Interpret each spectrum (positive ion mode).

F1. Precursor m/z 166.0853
strong (>30%): 120.081 [C8H10N+ phenylalanine immonium] 166.086 [C9H12NO2+ (precursor)]
medium (5-30%): 121.082 125.985 143.997 149.059 [C9H9O2+] 157.032
weak (<5%): 93.070 [C7H9+ from *Cc1ccccc1]
Annotation?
Phenylalanine, NC(Cc1ccccc1)C(=O)O; C9H11NO2, [M+H]+. No standard was run. Likely class: Carboxylic acids and derivatives. RT = 0.9 min.
Structure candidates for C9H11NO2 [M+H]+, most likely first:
  Phenylalanine, NC(Cc1ccccc1)C(=O)O (0.91)
  not listed (0.09)

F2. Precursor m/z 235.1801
strong (>30%): 235.180 [C14H23N2O+ (precursor)]
medium (5-30%): 86.095 [C5H12N+]
weak (<5%): 87.098 206.093 217.098
Which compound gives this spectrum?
Likely formula C14H22N2O ([M+H]+, ion C14H23N2O+). RT = 2.5 min

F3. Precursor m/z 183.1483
strong (>30%): 156.139 [C9H18NO+] 183.151 [C10H19N2O+ (precursor)]
medium (5-30%): 141.959 159.967
Annotation?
Likely formula C10H18N2O ([M+H]+, ion C10H19N2O+). RT = 3.4 min

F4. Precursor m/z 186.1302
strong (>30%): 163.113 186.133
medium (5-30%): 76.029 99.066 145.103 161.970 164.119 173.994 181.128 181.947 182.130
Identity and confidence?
Unknown. RT = 3.6 min

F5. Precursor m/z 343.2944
strong (>30%): 240.232 [C15H30NO+]
medium (5-30%): 241.235 343.296 [C19H39N2O3+ (precursor)]
Which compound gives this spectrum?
Ion formula C19H39N2O3+; adduct and structure open. Likely class: Carboxylic acids and derivatives. RT = 4.7 min

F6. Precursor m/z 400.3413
strong (>30%): 281.247 [C18H33O2+] 400.341 [C23H46NO4+ (precursor)]
medium (5-30%): 185.990 189.112 [C9H17O4+] 235.198 251.189 259.109 281.205 282.263 283.206 296.301 319.028 341.175 373.933
Annotation?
Ion formula C23H46NO4+; adduct and structure open. RT = 5.7 min

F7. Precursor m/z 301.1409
strong (>30%): 301.139 [C16H22NaO4+ (precursor)]
medium (5-30%): 97.101 [C7H13+] 113.065 245.079 [C12H14NaO4+] 253.267
Annotation?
Ion formula C16H22NaO4+; adduct and structure open. RT = 6.2 min

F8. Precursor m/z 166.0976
strong (>30%): 166.097 [C8H12N3O+ (precursor)]
medium (5-30%): 124.086 [C6H10N3+] 125.070 [C6H9N2O+]
weak (<5%): 149.068
Best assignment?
Ion formula C8H12N3O+; adduct and structure open. RT = 8.4 min

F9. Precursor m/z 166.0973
strong (>30%): 166.098 [C8H12N3O+ (precursor)]
medium (5-30%): 124.086 [C6H10N3+]
weak (<5%): 107.079 125.080
Annotation?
Likely formula C8H11N3O ([M+H]+, ion C8H12N3O+). RT = 8.5 min

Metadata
Organism: Homo sapiens
MS platform: maXis
Preparation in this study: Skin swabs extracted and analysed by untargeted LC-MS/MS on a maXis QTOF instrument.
Clinical group: healthy
Material: skin swab
Title: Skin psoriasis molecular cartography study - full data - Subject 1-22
Keywords: Skin, Psoriasis
Repository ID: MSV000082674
